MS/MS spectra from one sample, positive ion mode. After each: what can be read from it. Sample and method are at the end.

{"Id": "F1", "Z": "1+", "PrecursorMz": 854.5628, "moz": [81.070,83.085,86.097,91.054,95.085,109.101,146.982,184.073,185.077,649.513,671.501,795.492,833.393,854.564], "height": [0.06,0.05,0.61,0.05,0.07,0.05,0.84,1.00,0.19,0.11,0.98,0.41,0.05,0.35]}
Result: The ion is C48H82NNaO8P+. Likely class: Glycerophospholipids. tR 553 s.
Annotated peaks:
- 854.564 C48H82NNaO8P+ precursor
- 795.492 C45H73NaO8P+ (C3H9N lost)
- 146.982 C2H5NaO4P+
- 109.101 C8H13+
- 95.085 C7H11+
- 91.054 C7H7+
- 86.097 C5H12N+
- 83.085 C6H11+
- 81.070 C6H9+

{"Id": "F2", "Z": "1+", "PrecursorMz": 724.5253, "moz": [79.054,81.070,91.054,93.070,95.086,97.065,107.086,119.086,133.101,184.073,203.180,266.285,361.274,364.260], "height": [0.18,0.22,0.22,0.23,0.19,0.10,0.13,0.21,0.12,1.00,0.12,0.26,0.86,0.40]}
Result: The ion is C41H75NO7P+. Likely class: Glycerophospholipids. tR 558 s.
Annotated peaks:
- 364.260 C18H39NO4P+
- 361.274 C23H37O3+
- 266.285 C18H36N+
- 203.180 C15H23+
- 133.101 C10H13+
- 119.086 C9H11+
- 107.086 C8H11+
- 97.065 C6H9O+
- 95.086 C7H11+
- 93.070 C7H9+
- 91.054 C7H7+
- 81.070 C6H9+
- 79.054 C6H7+

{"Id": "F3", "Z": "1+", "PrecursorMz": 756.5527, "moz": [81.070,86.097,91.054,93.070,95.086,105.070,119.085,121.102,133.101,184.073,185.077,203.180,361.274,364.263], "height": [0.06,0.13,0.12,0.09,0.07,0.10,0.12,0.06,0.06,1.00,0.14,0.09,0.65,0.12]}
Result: [M+H]+ of PC 34:3, C42H78NO8P (rule-based lipid annotation). tR 558 s.
Annotated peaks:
- 361.274 C23H37O3+
- 203.180 C15H23+
- 133.101 C10H13+
- 121.102 C9H13+
- 119.085 C9H11+
- 105.070 C8H9+
- 95.086 C7H11+
- 93.070 C7H9+
- 91.054 C7H7+
- 86.097 C5H12N+
- 81.070 C6H9+

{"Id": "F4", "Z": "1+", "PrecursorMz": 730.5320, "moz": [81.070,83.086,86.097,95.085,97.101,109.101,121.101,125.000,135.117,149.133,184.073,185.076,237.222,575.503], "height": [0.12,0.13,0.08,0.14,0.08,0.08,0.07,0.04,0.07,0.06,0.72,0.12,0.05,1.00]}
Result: Ion formula probably C40H77NO8P+. tR 558 s.
Annotated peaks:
- 575.503 C37H67O4+
- 237.222 C16H29O+
- 149.133 C11H17+
- 135.117 C10H15+
- 125.000 C2H6O4P+
- 121.101 C9H13+
- 109.101 C8H13+
- 97.101 C7H13+
- 95.085 C7H11+
- 86.097 C5H12N+
- 83.086 C6H11+
- 81.070 C6H9+

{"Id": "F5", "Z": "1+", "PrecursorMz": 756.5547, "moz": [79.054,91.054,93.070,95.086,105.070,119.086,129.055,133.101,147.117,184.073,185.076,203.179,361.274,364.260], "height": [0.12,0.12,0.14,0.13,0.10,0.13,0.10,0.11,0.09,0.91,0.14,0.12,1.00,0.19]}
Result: Lipid: PC 34:3 (C42H78NO8P, [M+H]+). tR 560 s.
Annotated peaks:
- 364.260 C18H39NO4P+
- 361.274 C23H37O3+
- 203.179 C15H23+
- 147.117 C11H15+
- 133.101 C10H13+
- 129.055 C6H9O3+
- 119.086 C9H11+
- 105.070 C8H9+
- 95.086 C7H11+
- 93.070 C7H9+
- 91.054 C7H7+
- 79.054 C6H7+

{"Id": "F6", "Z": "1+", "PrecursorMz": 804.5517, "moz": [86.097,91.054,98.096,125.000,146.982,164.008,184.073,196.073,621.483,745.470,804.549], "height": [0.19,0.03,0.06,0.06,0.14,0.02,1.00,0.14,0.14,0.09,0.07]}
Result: [M+H]+ of PC 38:7, C46H78NO8P. tR 584 s.
Annotated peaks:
- 804.549 C46H79NO8P+ precursor
- 196.073 C6H15NO4P+
- 125.000 C2H6O4P+
- 98.096 C6H12N+
- 86.097 C5H12N+

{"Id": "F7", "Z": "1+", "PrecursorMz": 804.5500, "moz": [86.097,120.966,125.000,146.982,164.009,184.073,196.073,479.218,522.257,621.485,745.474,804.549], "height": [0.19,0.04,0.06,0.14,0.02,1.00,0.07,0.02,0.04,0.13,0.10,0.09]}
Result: [M+H]+ of PC 38:7, C46H78NO8P. tR 592 s.
Annotated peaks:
- 804.549 C46H79NO8P+ precursor
- 196.073 C6H15NO4P+
- 125.000 C2H6O4P+
- 86.097 C5H12N+

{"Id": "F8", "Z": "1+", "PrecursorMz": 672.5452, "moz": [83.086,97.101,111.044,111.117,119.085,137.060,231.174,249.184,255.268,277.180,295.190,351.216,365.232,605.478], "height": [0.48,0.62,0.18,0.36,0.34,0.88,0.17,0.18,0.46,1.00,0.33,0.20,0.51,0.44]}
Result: Ion C38H74NO8+, likely [M+NH4]+ of C38H70O8; structure open. tR 611 s.
Annotated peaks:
- 605.478 C37H65O6+ (CH9NO2 lost)
- 365.232 C21H33O5+
- 351.216 C20H31O5+
- 295.190 C17H27O4+
- 277.180 C17H25O3+
- 255.268 C17H35O+
- 249.184 C16H25O2+
- 231.174 C16H23O+
- 137.060 C8H9O2+
- 119.085 C9H11+
- 111.117 C8H15+
- 111.044 C6H7O2+
- 97.101 C7H13+
- 83.086 C6H11+

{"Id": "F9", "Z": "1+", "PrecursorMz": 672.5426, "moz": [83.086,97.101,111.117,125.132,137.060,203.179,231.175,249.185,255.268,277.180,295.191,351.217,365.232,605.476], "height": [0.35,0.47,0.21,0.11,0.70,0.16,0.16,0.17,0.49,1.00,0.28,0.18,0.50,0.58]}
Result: Ion C38H74NO8+, likely [M+NH4]+ of C38H70O8; structure open. tR 613 s.
Annotated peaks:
- 605.476 C37H65O6+ (CH9NO2 lost)
- 365.232 C21H33O5+
- 351.217 C20H31O5+
- 295.191 C17H27O4+
- 277.180 C17H25O3+
- 255.268 C17H35O+
- 249.185 C16H25O2+
- 231.175 C16H23O+
- 203.179 C15H23+
- 137.060 C8H9O2+
- 125.132 C9H17+
- 111.117 C8H15+
- 97.101 C7H13+
- 83.086 C6H11+

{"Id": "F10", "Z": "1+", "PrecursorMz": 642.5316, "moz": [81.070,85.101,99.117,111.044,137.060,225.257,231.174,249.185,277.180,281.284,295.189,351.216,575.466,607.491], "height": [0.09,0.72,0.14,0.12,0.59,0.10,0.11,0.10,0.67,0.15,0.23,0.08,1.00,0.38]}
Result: Ion C37H72NO7+, likely [M+NH4]+ of C37H68O7; structure open. tR 631 s.
Annotated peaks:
- 607.491 C37H67O6+ (H2O + NH3 lost)
- 575.466 C36H63O5+ (CH9NO2 lost)
- 351.216 C20H31O5+
- 295.189 C17H27O4+
- 281.284 C19H37O+
- 277.180 C17H25O3+
- 249.185 C16H25O2+
- 231.174 C16H23O+
- 225.257 C16H33+
- 137.060 C8H9O2+
- 111.044 C6H7O2+
- 99.117 C7H15+
- 85.101 C6H13+
- 81.070 C6H9+

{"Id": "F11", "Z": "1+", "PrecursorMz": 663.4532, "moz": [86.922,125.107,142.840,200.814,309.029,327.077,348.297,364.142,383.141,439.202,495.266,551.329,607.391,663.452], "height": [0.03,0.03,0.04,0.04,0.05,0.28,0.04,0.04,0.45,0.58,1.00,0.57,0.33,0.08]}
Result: [M+H]+ of C42H63O4P. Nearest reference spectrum Tris(2,4-di-tert-butylphenyl)phosphate, CC(C)(C)c1ccc(OP(=O)(Oc2ccc(C(C)(C)C)cc2C(C)(C)C)Oc2ccc(C(C)(C)C)cc2C(C)(C)C)c(C(C)(C)C)c1; the fit is partial, so an isomer is as likely. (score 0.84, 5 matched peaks). tR 711 s.
Annotated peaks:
- 663.452 C42H64O4P+ precursor
- 607.391 C38H56O4P+ (C4H8 lost)
- 551.329 C34H48O4P+
- 495.266 C30H40O4P+
- 439.202 C26H32O4P+
- 383.141 C22H24O4P+

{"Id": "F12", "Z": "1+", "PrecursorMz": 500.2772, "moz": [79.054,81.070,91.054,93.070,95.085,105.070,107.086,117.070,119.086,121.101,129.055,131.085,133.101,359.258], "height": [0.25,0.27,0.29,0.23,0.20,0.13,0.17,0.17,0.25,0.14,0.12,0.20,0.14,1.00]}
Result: Fragments are those of a lysophosphatidylethanolamine. Mass fits LPE 20:5, C25H42NO7P, as [M+H]+. tR 823 s.
Annotated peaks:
- 359.258 C23H35O3+
- 133.101 C10H13+
- 131.085 C10H11+
- 129.055 C6H9O3+
- 121.101 C9H13+
- 119.086 C9H11+
- 117.070 C9H9+
- 107.086 C8H11+
- 105.070 C8H9+
- 95.085 C7H11+
- 93.070 C7H9+
- 91.054 C7H7+
- 81.070 C6H9+
- 79.054 C6H7+

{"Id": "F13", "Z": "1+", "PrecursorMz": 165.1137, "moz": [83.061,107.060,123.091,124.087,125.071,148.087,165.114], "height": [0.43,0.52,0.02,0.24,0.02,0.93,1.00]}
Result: The ion is C8H13N4+. tR 823 s.
Annotated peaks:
- 165.114 C8H13N4+ precursor
- 148.087 C8H10N3+ (NH3 lost)
- 124.087 C6H10N3+ (C2H3N lost)
- 107.060 C6H7N2+ (C2H6N2 lost)
- 83.061 C4H7N2+ (C4H6N2 lost)

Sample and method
Organism or sample type: Tunicata
Mass spectrometer: 6545 Q-TOF LC/MS
Preparation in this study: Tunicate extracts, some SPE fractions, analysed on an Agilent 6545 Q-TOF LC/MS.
Method: Agilent 6545 Q-TOF LC/MS
Material: tunicate
Study: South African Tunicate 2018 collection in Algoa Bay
